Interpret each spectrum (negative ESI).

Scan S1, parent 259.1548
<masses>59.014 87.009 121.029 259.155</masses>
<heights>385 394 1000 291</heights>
<ann>"C2H3O2-" "C3H3O3-" "C7H5O2-" "C13H23O5- (precursor)"</ann>
-> Ion formula C13H23O5-; adduct and structure open. It comes off at 1255 s. CE 30.

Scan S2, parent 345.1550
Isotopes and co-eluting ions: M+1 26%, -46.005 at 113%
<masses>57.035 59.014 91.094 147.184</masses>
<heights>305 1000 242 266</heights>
<ann>"C3H5O-" "C2H3O2-" "" ""</ann>
-> Ion formula C16H25O8-; adduct and structure open. It comes off at 1257 s. CE 30.

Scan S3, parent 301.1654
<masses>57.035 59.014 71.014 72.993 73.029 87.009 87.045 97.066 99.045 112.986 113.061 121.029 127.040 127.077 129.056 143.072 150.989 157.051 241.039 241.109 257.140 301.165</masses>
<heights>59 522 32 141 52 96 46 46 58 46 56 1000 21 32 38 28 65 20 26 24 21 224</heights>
<ann>"C3H5O-" "C2H3O2-" "" "C2HO3-" "C3H5O2-" "C3H3O3-" "C4H7O2-" "C6H9O-" "C5H7O2-" "" "C6H9O2-" "C7H5O2-" "" "" "" "" "" "" "" "" "" "C15H25O6- (precursor)"</ann>
-> Ion formula C15H25O6-; adduct and structure open. It comes off at 1257 s. CE 30.

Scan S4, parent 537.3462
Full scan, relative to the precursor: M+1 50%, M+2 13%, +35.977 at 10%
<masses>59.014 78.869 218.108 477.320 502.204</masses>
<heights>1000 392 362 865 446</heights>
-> Unknown. It comes off at 1257 s. CE 30.

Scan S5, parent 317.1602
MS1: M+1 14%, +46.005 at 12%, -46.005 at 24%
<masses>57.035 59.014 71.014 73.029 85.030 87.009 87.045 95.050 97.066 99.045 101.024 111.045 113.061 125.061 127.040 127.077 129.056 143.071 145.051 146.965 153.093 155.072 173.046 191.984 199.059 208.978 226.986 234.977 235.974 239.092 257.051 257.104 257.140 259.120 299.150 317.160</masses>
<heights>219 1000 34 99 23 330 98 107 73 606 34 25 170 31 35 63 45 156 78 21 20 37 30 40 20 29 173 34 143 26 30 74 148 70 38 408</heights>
<ann>"C3H5O-" "C2H3O2-" "" "C3H5O2-" "" "C3H3O3-" "C4H7O2-" "C6H7O-" "C6H9O-" "C5H7O2-" "" "" "C6H9O2-" "" "" "C7H11O2-" "C6H9O3-" "C7H11O3-" "C6H9O4-" "" "" "" "" "" "" "" "" "" "" "" "" "C12H17O6- (C3H8O lost)" "C13H21O5- (C2H4O2 lost)" "" "" "C15H25O7- (precursor)"</ann>
-> Best ion formula, uncertain: C15H25O7-. It comes off at 1258 s. CE 30.

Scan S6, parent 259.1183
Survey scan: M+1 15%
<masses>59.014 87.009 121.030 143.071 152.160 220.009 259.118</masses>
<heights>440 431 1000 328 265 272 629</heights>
<ann>"C2H3O2-" "C3H3O3-" "C7H5O2-" "C7H11O3-" "" "" "C12H19O6- (precursor)"</ann>
-> Ion formula C12H19O6-; adduct and structure open. It comes off at 1258 s. CE 30.

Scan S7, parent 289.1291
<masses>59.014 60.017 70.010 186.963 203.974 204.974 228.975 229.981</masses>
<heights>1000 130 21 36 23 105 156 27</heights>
<ann>"C2H3O2-" "" "" "" "" "" "" ""</ann>
-> Ion formula C13H21O7-; adduct and structure open. Another ion of the same compound would help confirm this. It comes off at 1260 s. CE 30.

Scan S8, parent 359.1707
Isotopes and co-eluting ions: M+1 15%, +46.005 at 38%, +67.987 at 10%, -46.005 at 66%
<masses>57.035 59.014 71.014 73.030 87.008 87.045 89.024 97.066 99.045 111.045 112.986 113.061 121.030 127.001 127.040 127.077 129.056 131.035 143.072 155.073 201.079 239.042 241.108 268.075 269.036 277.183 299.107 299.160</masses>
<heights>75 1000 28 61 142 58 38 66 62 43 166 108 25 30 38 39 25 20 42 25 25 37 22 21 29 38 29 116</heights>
<ann>"C3H5O-" "C2H3O2-" "" "C3H5O2-" "C3H3O3-" "C4H7O2-" "" "C6H9O-" "C5H7O2-" "C6H7O2-" "" "C6H9O2-" "" "" "" "" "" "" "C7H11O3-" "" "" "" "" "" "" "" "" ""</ann>
-> Ion formula C17H27O8-; adduct and structure open. It comes off at 1260 s. CE 30.

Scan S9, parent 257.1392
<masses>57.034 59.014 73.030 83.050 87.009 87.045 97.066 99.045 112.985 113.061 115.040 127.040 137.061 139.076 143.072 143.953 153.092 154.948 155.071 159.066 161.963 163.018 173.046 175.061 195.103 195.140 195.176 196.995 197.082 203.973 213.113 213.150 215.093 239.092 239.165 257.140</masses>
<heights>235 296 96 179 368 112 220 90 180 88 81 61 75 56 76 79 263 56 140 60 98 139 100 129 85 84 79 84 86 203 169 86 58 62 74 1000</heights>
<ann>"C3H5O-" "C2H3O2-" "C3H5O2-" "C5H7O-" "C3H3O3-" "C4H7O2-" "C6H9O-" "C5H7O2-" "" "C6H9O2-" "C5H7O3-" "C6H7O3-" "C8H9O2-" "C8H11O2-" "C7H11O3-" "" "C9H13O2-" "" "C8H11O3-" "C7H11O4- (C6H10O lost)" "" "" "C7H9O5- (C6H12 lost)" "C7H11O5- (C6H10 lost)" "C11H15O3- (C2H6O2 lost)" "C12H19O2- (CH2O3 lost)" "" "" "C10H13O4- (C3H8O lost)" "" "C11H17O4- (C2H4O lost)" "C12H21O3- (CO2 lost)" "C10H15O5- (C3H6 lost)" "" "" "C13H21O5- (precursor)"</ann>
-> Ion formula C13H21O5-; adduct and structure open. It comes off at 1261 s. CE 30.

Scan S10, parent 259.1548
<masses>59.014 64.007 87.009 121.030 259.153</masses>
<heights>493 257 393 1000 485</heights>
<ann>"C2H3O2-" "" "C3H3O3-" "C7H5O2-" "C13H23O5- (precursor)"</ann>
-> Ion formula C13H23O5-; adduct and structure open. It comes off at 1261 s. CE 30.

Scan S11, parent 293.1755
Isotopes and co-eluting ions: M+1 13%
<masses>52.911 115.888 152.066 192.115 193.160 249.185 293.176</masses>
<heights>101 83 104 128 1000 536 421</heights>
<ann>"" "" "" "C12H16O2-•" "C13H21O-" "C16H25O2- (CO2 lost)" "C17H25O4- (precursor)"</ann>
-> Ion C17H25O4-, likely [M-H]- of C17H26O4; structure open. It comes off at 1262 s. CE 30.

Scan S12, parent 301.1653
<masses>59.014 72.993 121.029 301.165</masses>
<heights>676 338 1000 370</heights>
<ann>"C2H3O2-" "C2HO3-" "C7H5O2-" "C15H25O6- (precursor)"</ann>
-> Ion formula C15H25O6-; adduct and structure open. It comes off at 1262 s. CE 30.

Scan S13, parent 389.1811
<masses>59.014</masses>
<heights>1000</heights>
<ann>"C2H3O2-"</ann>
-> Ion formula C18H29O9-; adduct and structure open. It comes off at 1263 s. CE 30.

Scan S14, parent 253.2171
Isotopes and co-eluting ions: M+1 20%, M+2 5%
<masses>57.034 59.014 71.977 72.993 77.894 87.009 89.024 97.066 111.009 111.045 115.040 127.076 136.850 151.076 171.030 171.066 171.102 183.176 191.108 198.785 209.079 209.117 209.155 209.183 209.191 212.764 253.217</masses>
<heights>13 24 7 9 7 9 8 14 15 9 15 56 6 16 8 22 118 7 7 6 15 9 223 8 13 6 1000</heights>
<ann>"C3H5O-" "C2H3O2-" "" "" "" "" "" "C6H9O-" "" "" "" "C7H11O2-" "" "" "" "" "" "" "" "" "" "" "C13H21O2- (C3H8 lost)" "" "C14H25O- (C2H4O lost)" "" "C16H29O2- (precursor)"</ann>
-> Ion C16H29O2-, likely [M-H]- of C16H30O2; structure open. It comes off at 1263 s. CE 30.

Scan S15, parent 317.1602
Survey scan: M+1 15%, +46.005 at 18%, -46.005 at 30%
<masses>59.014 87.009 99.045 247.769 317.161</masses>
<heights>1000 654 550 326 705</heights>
<ann>"C2H3O2-" "C3H3O3-" "C5H7O2-" "" "C15H25O7- (precursor)"</ann>
-> Ion formula C15H25O7-; adduct and structure open. It comes off at 1263 s. CE 30.

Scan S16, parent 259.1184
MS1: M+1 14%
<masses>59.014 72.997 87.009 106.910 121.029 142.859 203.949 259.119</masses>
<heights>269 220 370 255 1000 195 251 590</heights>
<ann>"C2H3O2-" "" "C3H3O3-" "" "C7H5O2-" "" "" "C12H19O6- (precursor)"</ann>
-> Ion formula C12H19O6-; adduct and structure open. It comes off at 1264 s. CE 30.

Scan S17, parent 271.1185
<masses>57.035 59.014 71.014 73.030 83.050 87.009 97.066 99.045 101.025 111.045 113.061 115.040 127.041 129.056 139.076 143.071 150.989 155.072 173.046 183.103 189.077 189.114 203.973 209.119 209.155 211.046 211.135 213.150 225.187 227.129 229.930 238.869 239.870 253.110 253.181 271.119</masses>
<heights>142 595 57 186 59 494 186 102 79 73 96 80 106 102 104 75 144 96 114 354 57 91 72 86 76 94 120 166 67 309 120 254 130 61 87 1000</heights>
<ann>"C3H5O-" "C2H3O2-" "C3H3O2-" "C3H5O2-" "C5H7O-" "C3H3O3-" "C6H9O-" "C5H7O2-" "C4H5O3-" "C6H7O2-" "C6H9O2-" "C5H7O3-" "C6H7O3-" "C6H9O3-" "C8H11O2-" "C7H11O3-" "" "C8H11O3-" "C7H9O5- (C6H10O lost)" "C10H15O3- (C3H4O3 lost)" "C8H13O5- (C5H6O lost)" "C9H17O4- (C4H2O2 lost)" "" "C12H17O3- (CH2O3 lost)" "" "" "" "" "" "C12H19O4- (CO2 lost)" "" "" "" "" "" "C13H19O6- (precursor)"</ann>
-> Ion formula C13H19O6-; adduct and structure open. It comes off at 1264 s. CE 30.

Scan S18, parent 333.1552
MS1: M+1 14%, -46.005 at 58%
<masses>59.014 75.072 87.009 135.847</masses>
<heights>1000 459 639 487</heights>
<ann>"C2H3O2-" "" "C3H3O3-" ""</ann>
-> Ion formula C15H25O8-; adduct and structure open. It comes off at 1264 s. CE 30.

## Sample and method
Species: Caenorhabditis elegans
Mass spectrometer: Thermo Orbitrap ID-X Tribrid
Study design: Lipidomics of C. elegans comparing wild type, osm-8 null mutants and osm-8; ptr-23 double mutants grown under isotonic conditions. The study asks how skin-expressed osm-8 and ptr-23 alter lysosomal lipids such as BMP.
This injection: time: day 1 adult; medium: NGM plates with OP50, 51 mM NaCl; material: whole worms (day 1 adults); method: negative mode lipidomics, C18; genotype: osm-8(dr170) ptr-23(dr180) double mutant
Project: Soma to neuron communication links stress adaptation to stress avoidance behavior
